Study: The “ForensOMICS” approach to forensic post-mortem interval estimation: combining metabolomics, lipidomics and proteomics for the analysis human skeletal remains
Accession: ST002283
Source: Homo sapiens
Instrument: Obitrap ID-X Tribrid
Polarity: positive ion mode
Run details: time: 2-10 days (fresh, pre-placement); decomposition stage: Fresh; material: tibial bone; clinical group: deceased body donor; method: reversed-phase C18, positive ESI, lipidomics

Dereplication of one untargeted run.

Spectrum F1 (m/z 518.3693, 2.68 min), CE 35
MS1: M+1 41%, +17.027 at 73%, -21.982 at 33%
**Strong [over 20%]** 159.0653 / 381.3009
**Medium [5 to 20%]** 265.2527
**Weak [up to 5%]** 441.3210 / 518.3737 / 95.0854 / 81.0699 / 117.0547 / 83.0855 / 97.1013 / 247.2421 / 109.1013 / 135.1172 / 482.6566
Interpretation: Ion C27H52NO8+, likely [M+NH4]+ of C27H48O8; structure open. (p = 1.00).
Assigned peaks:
  m/z 159.0653 C7H11O4+
  m/z 265.2527 C18H33O+
  m/z 381.3009 C23H41O4+ (C4H11NO4 lost)
  m/z 441.3210 C25H45O6+ (C2H7NO2 lost)
  m/z 518.3737 C27H52NO8+ precursor
Chance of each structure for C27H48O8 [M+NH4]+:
  2,3-diacetyloxypropyl 12-acetyloxyoctadecanoate, CCCCCCC(CCCCCCCCCCC(=O)OCC(COC(C)=O)OC(C)=O)OC(C)=O (0.45)
  1,3-diacetyloxypropan-2-yl 12-acetyloxyoctadecanoate, CCCCCCC(CCCCCCCCCCC(=O)OC(COC(C)=O)COC(C)=O)OC(C)=O (0.07)
  CCCCCCCC(CCCCCCCCCC(=O)OCC(COC(C)=O)OC(C)=O)OC(C)=O (0.06)
  2,3-diacetyloxypropyl 9-acetyloxyoctadecanoate, CCCCCCCCCC(CCCCCCCC(=O)OCC(COC(C)=O)OC(C)=O)OC(C)=O (0.04)
  1,3-diacetyloxypropan-2-yl 10-acetyloxyoctadecanoate, CCCCCCCCC(CCCCCCCCC(=O)OC(COC(C)=O)COC(C)=O)OC(C)=O (0.03)
  something else (0.35)

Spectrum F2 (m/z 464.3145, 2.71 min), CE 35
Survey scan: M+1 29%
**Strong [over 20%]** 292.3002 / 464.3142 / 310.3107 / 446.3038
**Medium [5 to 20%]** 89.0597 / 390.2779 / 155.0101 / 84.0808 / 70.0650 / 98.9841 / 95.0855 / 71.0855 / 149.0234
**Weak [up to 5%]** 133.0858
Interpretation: C23H46NO6P, [M+H]+: LPE O-18:2 or an isomer (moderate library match). The chain is known only by its carbons and double bonds. Class: ether lysophosphatidylethanolamine.
Assigned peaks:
  m/z 70.0650 C4H8N+
  m/z 71.0855 C5H11+
  m/z 84.0808 C5H10N+
  m/z 95.0855 C7H11+
  m/z 98.9841 H4O4P+
  m/z 155.0101 C3H8O5P+
  m/z 292.3002 C20H38N+ (C3H9O6P lost)
  m/z 310.3107 C20H40NO+ (C3H7O5P lost)
  m/z 390.2779 C20H41NO4P+ (C3H6O2 lost)
  m/z 464.3142 C23H47NO6P+ precursor

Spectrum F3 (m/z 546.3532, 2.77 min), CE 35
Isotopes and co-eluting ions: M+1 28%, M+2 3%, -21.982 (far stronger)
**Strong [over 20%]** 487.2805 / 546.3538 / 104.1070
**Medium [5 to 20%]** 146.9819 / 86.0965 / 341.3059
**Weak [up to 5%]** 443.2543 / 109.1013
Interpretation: [M+Na]+ of LPC 18:0, C26H54NO7P; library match, given at the level the spectrum supports. The spectrum gives chain length, not branching or attachment site. (lysophosphatidylcholine).
Assigned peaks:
  m/z 86.0965 C5H12N+
  m/z 104.1070 C5H14NO+
  m/z 109.1013 C8H13+
  m/z 146.9819 C2H5NaO4P+
  m/z 341.3059 C21H41O3+
  m/z 443.2543 C21H41NaO6P+ (C5H13NO lost)
  m/z 487.2805 C23H45NaO7P+ (C3H9N lost)
  m/z 546.3538 C26H54NNaO7P+ precursor

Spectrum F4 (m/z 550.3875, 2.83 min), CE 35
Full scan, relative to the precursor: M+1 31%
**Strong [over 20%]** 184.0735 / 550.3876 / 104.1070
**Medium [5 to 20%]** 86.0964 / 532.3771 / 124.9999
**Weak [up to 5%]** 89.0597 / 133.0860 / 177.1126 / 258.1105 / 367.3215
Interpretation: Lipid: LPC 20:1 (C28H56NO7P, [M+H]+). The chain is known only by its carbons and double bonds.
Assigned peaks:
  m/z 86.0964 C5H12N+
  m/z 104.1070 C5H14NO+
  m/z 124.9999 C2H6O4P+
  m/z 184.0735 C5H15NO4P+
  m/z 532.3771 C28H55NO6P+ (H2O lost)
  m/z 550.3876 C28H57NO7P+ precursor

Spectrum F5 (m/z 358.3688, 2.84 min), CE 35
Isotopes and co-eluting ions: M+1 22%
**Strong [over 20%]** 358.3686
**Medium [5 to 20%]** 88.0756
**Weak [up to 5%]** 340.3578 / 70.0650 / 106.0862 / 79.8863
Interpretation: The ion is C22H48NO2+. (p = 1.00).
Assigned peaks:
  m/z 340.3578 C22H46NO+ (H2O lost)
  m/z 358.3686 C22H48NO2+ precursor

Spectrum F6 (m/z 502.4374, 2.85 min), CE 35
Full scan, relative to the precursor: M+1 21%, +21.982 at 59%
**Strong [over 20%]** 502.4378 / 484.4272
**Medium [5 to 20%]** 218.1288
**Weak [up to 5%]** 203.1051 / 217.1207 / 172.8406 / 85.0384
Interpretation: Formula C31H55N3O2 ([M+H]+), rings plus double bonds: 6. No structure assigned.
Assigned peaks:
  m/z 203.1051 C11H13N3O+•
  m/z 218.1288 C12H16N3O+
  m/z 484.4272 C31H54N3O+ (H2O lost)
  m/z 502.4378 C31H56N3O2+ precursor

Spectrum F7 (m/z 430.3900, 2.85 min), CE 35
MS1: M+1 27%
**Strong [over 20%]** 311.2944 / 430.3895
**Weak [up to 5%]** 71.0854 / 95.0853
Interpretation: The ion is C25H52NO4+. Likely class: Fatty Acyls. (p = 0.93).
Assigned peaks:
  m/z 311.2944 C20H39O2+ (C5H13NO2 lost)
  m/z 430.3895 C25H52NO4+ precursor
Chance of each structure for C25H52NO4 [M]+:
  bis(2-hydroxyethyl)-methyl-(2-octadecanoyloxyethyl)azanium, CCCCCCCCCCCCCCCCCC(=O)OCC[N+](C)(CCO)CCO (0.36)
  something else (0.64)

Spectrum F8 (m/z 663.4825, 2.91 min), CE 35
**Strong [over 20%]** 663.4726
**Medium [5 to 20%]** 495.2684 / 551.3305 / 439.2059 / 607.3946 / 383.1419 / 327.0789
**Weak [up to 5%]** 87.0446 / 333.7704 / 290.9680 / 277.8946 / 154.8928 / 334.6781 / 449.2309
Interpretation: No annotation.

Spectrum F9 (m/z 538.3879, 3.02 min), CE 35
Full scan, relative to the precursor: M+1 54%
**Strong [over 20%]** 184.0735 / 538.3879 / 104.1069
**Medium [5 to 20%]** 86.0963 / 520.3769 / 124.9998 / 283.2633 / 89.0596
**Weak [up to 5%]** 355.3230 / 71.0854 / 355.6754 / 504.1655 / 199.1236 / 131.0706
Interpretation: [M+H]+ of LPC 19:0, C27H56NO7P (rule-based lipid annotation). The spectrum gives chain length, not branching or attachment site.
Assigned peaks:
  m/z 86.0963 C5H12N+
  m/z 104.1069 C5H14NO+
  m/z 124.9998 C2H6O4P+
  m/z 184.0735 C5H15NO4P+
  m/z 283.2633 C18H35O2+
  m/z 520.3769 C27H55NO6P+ (H2O lost)
  m/z 538.3879 C27H57NO7P+ precursor

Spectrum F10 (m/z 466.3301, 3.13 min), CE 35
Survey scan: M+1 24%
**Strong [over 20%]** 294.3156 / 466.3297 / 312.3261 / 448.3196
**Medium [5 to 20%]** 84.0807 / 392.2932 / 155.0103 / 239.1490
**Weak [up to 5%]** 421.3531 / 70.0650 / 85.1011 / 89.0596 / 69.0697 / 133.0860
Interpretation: Ion C23H49NO6P+, likely [M+H]+ of C23H48NO6P; structure open. Likely class: Glycerophospholipids. (p = 0.96).
Assigned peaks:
  m/z 84.0807 C5H10N+
  m/z 155.0103 C3H8O5P+
  m/z 294.3156 C20H40N+ (C3H9O6P lost)
  m/z 312.3261 C20H42NO+ (C3H7O5P lost)
  m/z 392.2932 C20H43NO4P+ (C3H6O2 lost)
  m/z 448.3196 C23H47NO5P+ (H2O lost)
  m/z 466.3297 C23H49NO6P+ precursor

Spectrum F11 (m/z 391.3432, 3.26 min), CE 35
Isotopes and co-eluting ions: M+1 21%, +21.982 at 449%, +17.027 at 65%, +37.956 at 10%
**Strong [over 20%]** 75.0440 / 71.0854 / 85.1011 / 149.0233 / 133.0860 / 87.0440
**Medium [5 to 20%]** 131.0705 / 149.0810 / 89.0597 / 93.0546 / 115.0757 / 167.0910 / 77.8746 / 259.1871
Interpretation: Ion C22H47O5+, likely [M+H]+ of C22H46O5; structure open. Likely class: Glycerolipids. (p = 0.94).
Assigned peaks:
  m/z 71.0854 C5H11+
  m/z 75.0440 C3H7O2+
  m/z 85.1011 C6H13+
  m/z 87.0440 C4H7O2+
  m/z 93.0546 C3H9O3+
  m/z 115.0757 C6H11O2+
  m/z 131.0705 C6H11O3+
  m/z 149.0810 C6H13O4+
  m/z 167.0910 C6H15O5+
Chance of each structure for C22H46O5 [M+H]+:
  CC(C)CCCC(C)CCCC(C)CCCOCC(O)COCC(O)CO (0.24)
  3-(3-hexadecoxy-2-hydroxypropoxy)propane-1,2-diol, CCCCCCCCCCCCCCCCOCC(O)COCC(O)CO (0.21)
  3-(2-hexadecoxy-3-hydroxypropoxy)propane-1,2-diol, CCCCCCCCCCCCCCCCOC(CO)COCC(O)CO (0.04)
  something else (0.51)

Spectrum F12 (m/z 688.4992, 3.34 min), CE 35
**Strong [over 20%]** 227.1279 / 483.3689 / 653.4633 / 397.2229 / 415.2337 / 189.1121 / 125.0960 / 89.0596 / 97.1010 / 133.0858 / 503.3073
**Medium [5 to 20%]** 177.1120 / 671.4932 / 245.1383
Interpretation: The ion is C37H70NO10+. Likely class: Glycerolipids. (p = 0.99).
Assigned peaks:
  m/z 97.1010 C7H13+
  m/z 125.0960 C8H13O+
  m/z 189.1121 C9H17O4+
  m/z 227.1279 C12H19O4+
  m/z 245.1383 C12H21O5+
  m/z 415.2337 C21H35O8+
  m/z 483.3689 C28H51O6+
  m/z 503.3073 C25H45NO9+•
  m/z 653.4633 C37H65O9+ (H2O + NH3 lost)

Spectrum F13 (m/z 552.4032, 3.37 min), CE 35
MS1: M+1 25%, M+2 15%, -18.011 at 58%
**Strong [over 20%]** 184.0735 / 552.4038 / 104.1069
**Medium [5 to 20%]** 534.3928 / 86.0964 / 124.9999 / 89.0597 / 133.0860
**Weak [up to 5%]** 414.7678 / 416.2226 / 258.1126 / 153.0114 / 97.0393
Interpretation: [M+H]+ of LPC 20:0, C28H58NO7P (rule-based lipid annotation).
Assigned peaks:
  m/z 86.0964 C5H12N+
  m/z 104.1069 C5H14NO+
  m/z 124.9999 C2H6O4P+
  m/z 184.0735 C5H15NO4P+
  m/z 534.3928 C28H57NO6P+ (H2O lost)
  m/z 552.4038 C28H59NO7P+ precursor

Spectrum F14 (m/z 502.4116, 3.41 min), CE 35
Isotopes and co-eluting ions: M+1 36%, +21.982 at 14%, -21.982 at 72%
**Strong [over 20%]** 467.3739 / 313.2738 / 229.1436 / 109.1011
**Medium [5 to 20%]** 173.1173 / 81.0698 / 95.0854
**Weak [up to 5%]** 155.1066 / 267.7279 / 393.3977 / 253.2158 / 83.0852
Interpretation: Best ion formula, uncertain: C28H56NO6+.
Assigned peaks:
  m/z 81.0698 C6H9+
  m/z 83.0852 C6H11+
  m/z 95.0854 C7H11+
  m/z 109.1011 C8H13+
  m/z 155.1066 C9H15O2+
  m/z 173.1173 C9H17O3+
  m/z 229.1436 C12H21O4+
  m/z 253.2158 C16H29O2+
  m/z 313.2738 C19H37O3+ (C9H19NO3 lost)
  m/z 467.3739 C28H51O5+ (H2O + NH3 lost)

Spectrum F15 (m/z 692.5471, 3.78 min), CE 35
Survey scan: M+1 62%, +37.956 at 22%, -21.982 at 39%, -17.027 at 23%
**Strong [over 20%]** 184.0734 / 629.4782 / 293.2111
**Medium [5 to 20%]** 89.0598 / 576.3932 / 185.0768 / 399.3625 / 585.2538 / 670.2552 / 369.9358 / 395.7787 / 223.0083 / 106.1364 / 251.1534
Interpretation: Unassigned.

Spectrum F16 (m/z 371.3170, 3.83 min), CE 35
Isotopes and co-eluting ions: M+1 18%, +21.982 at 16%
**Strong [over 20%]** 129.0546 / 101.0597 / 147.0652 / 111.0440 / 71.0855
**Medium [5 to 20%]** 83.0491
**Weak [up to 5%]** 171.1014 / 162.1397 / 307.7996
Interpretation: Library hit: Di(2-ethylhexyl) adipate; C22H42O4; [M+H]+; C(CC)CC(CC)COC(=O)CCCCC(=O)OCC(CC)CCCC. Belongs to Lipids and lipid-like molecules / Fatty Acyls.
Assigned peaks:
  m/z 71.0855 C5H11+
  m/z 83.0491 C5H7O+
  m/z 101.0597 C5H9O2+
  m/z 111.0440 C6H7O2+
  m/z 129.0546 C6H9O3+
  m/z 147.0652 C6H11O4+

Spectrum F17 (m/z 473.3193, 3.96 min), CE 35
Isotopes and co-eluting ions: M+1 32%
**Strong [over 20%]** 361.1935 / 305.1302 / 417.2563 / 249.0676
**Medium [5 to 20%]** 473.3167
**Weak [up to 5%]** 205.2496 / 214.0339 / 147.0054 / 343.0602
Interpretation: Ion C29H46O3P+, likely [M+H]+ of C29H45O3P; structure open. Likely class: Benzene and substituted derivatives. (p = 0.92).
Assigned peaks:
  m/z 249.0676 C13H14O3P+
  m/z 305.1302 C17H22O3P+ (C12H24 lost)
  m/z 361.1935 C21H30O3P+ (C8H16 lost)
  m/z 417.2563 C25H38O3P+ (C4H8 lost)
  m/z 473.3167 C29H46O3P+ precursor
Chance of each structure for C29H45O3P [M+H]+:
  CC(C)(C)c1ccc(OP(C)(=O)Oc2ccc(C(C)(C)C)cc2C(C)(C)C)c(C(C)(C)C)c1 (0.25)
  bis(2,4-ditert-butylphenyl) methyl phosphite, COP(Oc1ccc(C(C)(C)C)cc1C(C)(C)C)Oc1ccc(C(C)(C)C)cc1C(C)(C)C (0.14)
  Cc1cc(C(C)(C)C)c(OP(O)Oc2ccc(C(C)(C)C)cc2C(C)(C)C)c(C(C)(C)C)c1 (0.11)
  something else (0.50)

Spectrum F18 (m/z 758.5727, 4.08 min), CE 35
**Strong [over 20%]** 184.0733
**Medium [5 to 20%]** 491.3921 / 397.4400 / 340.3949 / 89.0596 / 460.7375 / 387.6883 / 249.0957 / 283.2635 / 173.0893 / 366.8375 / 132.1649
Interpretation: Fragments are those of a phosphatidylcholine. Mass fits PC 34:2, C42H80NO8P, as [M+H]+. Sum composition; the individual chains are not resolved.
Assigned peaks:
  m/z 184.0733 C5H15NO4P+
  m/z 283.2635 C18H35O2+
  m/z 340.3949 C23H50N+
  m/z 397.4400 C27H57O+

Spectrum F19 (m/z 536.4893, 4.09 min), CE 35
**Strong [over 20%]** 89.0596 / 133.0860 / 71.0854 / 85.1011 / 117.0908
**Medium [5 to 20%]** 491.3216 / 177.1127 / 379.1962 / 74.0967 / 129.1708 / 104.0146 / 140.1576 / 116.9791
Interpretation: Ion C30H66NO6+, likely [M+NH4]+ of C30H62O6; structure open. Likely class: Organooxygen compounds. (p = 0.90).
Assigned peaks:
  m/z 71.0854 C5H11+
  m/z 85.1011 C6H13+
  m/z 117.0908 C6H13O2+
Chance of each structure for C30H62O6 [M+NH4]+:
  CCCCCCCCCCCCCCCCCCCCOCCOCCOCCOCCOCCO (in silico) (0.17)
  something else (0.83)

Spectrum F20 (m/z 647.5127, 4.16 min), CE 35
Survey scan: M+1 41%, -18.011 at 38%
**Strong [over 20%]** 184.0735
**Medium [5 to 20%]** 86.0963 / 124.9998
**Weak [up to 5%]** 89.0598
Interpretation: Ion C35H72N2O6P+, likely [M+H]+ of C35H71N2O6P; structure open. Likely class: Sphingolipids. (p = 1.00).
Assigned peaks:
  m/z 86.0963 C5H12N+
  m/z 124.9998 C2H6O4P+
  m/z 184.0735 C5H15NO4P+

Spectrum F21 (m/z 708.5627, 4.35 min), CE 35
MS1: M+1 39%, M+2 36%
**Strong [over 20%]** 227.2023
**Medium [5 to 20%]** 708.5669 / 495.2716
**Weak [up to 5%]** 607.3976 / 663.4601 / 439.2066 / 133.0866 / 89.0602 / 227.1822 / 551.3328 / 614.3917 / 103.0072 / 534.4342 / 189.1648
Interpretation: Unassigned.

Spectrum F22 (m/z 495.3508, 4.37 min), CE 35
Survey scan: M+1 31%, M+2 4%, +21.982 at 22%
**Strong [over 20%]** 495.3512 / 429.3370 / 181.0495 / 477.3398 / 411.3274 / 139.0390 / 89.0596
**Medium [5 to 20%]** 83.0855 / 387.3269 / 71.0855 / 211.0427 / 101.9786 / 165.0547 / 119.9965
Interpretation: Best ion formula, uncertain: C29H51O4S+. (p = 0.66).
Assigned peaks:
  m/z 71.0855 C5H11+
  m/z 83.0855 C6H11+
  m/z 139.0390 C7H7O3+
  m/z 165.0547 C9H9O3+
  m/z 181.0495 C9H9O4+
  m/z 211.0427 C10H11O3S+
  m/z 387.3269 C26H43O2+ (C3H8O2S lost)
  m/z 411.3274 C25H47O2S+ (C4H4O2 lost)
  m/z 429.3370 C28H45O3+ (CH6OS lost)
  m/z 477.3398 C29H49O3S+ (H2O lost)
  m/z 495.3512 C29H51O4S+ precursor

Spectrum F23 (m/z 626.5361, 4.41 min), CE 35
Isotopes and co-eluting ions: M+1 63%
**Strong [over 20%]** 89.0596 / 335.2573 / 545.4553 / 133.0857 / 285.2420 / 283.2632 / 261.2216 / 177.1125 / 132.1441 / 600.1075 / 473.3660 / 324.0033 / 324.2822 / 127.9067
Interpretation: Ion C37H72NO6+, likely [M+NH4]+ of C37H68O6; structure open. (p = 0.91).
Assigned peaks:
  m/z 261.2216 C18H29O+
  m/z 283.2632 C18H35O2+
  m/z 285.2420 C17H33O3+
  m/z 324.2822 C24H36+•
  m/z 335.2573 C21H35O3+
  m/z 545.4553 C35H61O4+ (C2H11NO2 lost)

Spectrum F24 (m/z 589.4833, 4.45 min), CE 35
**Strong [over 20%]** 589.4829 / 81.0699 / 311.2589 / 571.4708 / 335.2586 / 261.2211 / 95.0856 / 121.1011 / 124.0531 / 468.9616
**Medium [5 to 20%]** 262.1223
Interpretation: The ion is C37H65O5+. Likely class: Glycerolipids. (p = 0.99).
Assigned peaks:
  m/z 81.0699 C6H9+
  m/z 95.0856 C7H11+
  m/z 121.1011 C9H13+
  m/z 261.2211 C18H29O+
  m/z 311.2589 C19H35O3+
  m/z 335.2586 C21H35O3+
  m/z 571.4708 C37H63O4+ (H2O lost)
  m/z 589.4829 C37H65O5+ precursor

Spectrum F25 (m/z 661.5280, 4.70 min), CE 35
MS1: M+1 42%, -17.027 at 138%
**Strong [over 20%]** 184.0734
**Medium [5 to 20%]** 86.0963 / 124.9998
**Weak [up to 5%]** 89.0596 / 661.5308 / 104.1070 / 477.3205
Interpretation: [M+H]+ of SM 31:1;O2, C36H73N2O6P (rule-based lipid annotation).
Assigned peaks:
  m/z 86.0963 C5H12N+
  m/z 124.9998 C2H6O4P+
  m/z 184.0734 C5H15NO4P+
  m/z 661.5308 C36H74N2O6P+ precursor

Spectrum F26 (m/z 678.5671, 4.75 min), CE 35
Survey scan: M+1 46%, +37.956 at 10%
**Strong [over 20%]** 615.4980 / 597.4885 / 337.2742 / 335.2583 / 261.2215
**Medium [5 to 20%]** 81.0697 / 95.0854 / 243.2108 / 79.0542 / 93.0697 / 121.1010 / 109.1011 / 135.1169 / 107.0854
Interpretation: Ion C41H76NO6+, likely [M+NH4]+ of C41H72O6; structure open. Likely class: Glycerolipids. (p = 0.94).
Assigned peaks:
  m/z 79.0542 C6H7+
  m/z 81.0697 C6H9+
  m/z 93.0697 C7H9+
  m/z 95.0854 C7H11+
  m/z 107.0854 C8H11+
  m/z 109.1011 C8H13+
  m/z 121.1010 C9H13+
  m/z 135.1169 C10H15+
  m/z 243.2108 C18H27+
  m/z 261.2215 C18H29O+
  m/z 335.2583 C21H35O3+
  m/z 337.2742 C21H37O3+
  m/z 597.4885 C39H65O4+ (C2H11NO2 lost)
  m/z 615.4980 C39H67O5+ (C2H9NO lost)

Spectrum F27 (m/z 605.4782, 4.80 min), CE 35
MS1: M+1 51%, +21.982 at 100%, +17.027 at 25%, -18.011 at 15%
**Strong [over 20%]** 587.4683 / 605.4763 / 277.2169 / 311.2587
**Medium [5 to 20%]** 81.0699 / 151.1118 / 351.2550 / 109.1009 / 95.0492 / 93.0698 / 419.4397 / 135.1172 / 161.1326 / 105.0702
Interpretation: The ion is C37H65O6+. Likely class: Glycerolipids. (p = 0.97).
Assigned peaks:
  m/z 81.0699 C6H9+
  m/z 93.0698 C7H9+
  m/z 95.0492 C6H7O+
  m/z 105.0702 C8H9+
  m/z 109.1009 C8H13+
  m/z 135.1172 C10H15+
  m/z 151.1118 C10H15O+
  m/z 161.1326 C12H17+
  m/z 277.2169 C18H29O2+
  m/z 311.2587 C19H35O3+
  m/z 587.4683 C37H63O5+ (H2O lost)
  m/z 605.4763 C37H65O6+ precursor

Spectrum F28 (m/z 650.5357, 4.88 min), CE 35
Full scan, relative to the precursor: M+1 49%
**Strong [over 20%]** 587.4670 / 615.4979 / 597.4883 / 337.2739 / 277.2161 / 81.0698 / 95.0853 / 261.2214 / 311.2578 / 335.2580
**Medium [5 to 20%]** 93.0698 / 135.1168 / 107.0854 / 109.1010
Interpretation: Ion C39H72NO6+, likely [M+NH4]+ of C39H68O6; structure open. Likely class: Glycerolipids. (p = 0.72).
Assigned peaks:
  m/z 81.0698 C6H9+
  m/z 93.0698 C7H9+
  m/z 95.0853 C7H11+
  m/z 107.0854 C8H11+
  m/z 109.1010 C8H13+
  m/z 135.1168 C10H15+
  m/z 261.2214 C18H29O+
  m/z 277.2161 C18H29O2+
  m/z 311.2578 C19H35O3+
  m/z 335.2580 C21H35O3+
  m/z 337.2739 C21H37O3+
  m/z 587.4670 C37H63O5+ (C2H9NO lost)
  m/z 597.4883 C39H65O4+ (2 H2O + NH3 lost)
  m/z 615.4979 C39H67O5+ (H2O + NH3 lost)

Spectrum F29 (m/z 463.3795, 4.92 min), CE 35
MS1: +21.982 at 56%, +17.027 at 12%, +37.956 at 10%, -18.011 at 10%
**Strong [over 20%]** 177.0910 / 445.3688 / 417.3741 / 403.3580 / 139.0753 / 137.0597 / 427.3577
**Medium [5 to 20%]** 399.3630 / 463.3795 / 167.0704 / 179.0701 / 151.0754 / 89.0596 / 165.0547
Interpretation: The ion is C29H51O4+. (p = 0.94).
Assigned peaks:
  m/z 137.0597 C8H9O2+
  m/z 139.0753 C8H11O2+
  m/z 151.0754 C9H11O2+
  m/z 165.0547 C9H9O3+
  m/z 167.0704 C9H11O3+
  m/z 177.0910 C11H13O2+
  m/z 179.0701 C10H11O3+
  m/z 399.3630 C28H47O+ (CH2O2 + H2O lost)
  m/z 403.3580 C27H47O2+ (C2H4O2 lost)
  m/z 417.3741 C28H49O2+ (CH2O2 lost)
  m/z 427.3577 C29H47O2+ (2 H2O lost)
  m/z 445.3688 C29H49O3+ (H2O lost)
  m/z 463.3795 C29H51O4+ precursor

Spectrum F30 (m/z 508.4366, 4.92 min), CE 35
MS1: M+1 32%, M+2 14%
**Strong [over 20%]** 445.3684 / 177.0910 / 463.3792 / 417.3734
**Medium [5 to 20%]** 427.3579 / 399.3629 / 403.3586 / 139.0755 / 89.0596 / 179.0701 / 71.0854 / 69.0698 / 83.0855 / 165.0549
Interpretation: Best ion formula, uncertain: C31H58NO4+. (p = 0.51).
Assigned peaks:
  m/z 69.0698 C5H9+
  m/z 71.0854 C5H11+
  m/z 83.0855 C6H11+
  m/z 139.0755 C8H11O2+
  m/z 165.0549 C9H9O3+
  m/z 177.0910 C11H13O2+
  m/z 179.0701 C10H11O3+
  m/z 399.3629 C28H47O+ (C3H11NO3 lost)
  m/z 417.3734 C28H49O2+ (C3H9NO2 lost)
  m/z 427.3579 C29H47O2+ (C2H11NO2 lost)
  m/z 445.3684 C29H49O3+ (C2H9NO lost)
  m/z 463.3792 C29H51O4+ (C2H7N lost)

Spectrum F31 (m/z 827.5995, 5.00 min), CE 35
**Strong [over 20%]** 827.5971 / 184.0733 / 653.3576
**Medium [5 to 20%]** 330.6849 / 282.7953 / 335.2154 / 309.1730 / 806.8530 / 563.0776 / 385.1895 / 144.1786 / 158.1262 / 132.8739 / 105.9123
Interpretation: Unknown.

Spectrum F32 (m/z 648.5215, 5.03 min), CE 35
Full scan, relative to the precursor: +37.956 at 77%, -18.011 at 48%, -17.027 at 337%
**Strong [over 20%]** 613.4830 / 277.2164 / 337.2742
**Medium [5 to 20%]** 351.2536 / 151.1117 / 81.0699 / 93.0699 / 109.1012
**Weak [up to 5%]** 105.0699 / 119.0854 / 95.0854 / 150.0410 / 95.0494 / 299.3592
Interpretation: Best ion formula, uncertain: C39H70NO6+.
Assigned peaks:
  m/z 81.0699 C6H9+
  m/z 93.0699 C7H9+
  m/z 95.0854 C7H11+
  m/z 105.0699 C8H9+
  m/z 109.1012 C8H13+
  m/z 119.0854 C9H11+
  m/z 151.1117 C10H15O+
  m/z 277.2164 C18H29O2+
  m/z 337.2742 C21H37O3+
  m/z 351.2536 C21H35O4+
  m/z 613.4830 C39H65O5+ (H2O + NH3 lost)

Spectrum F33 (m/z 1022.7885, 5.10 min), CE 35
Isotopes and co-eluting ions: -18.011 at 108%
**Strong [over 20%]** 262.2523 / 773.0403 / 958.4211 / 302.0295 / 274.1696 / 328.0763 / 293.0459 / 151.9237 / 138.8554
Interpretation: No annotation.
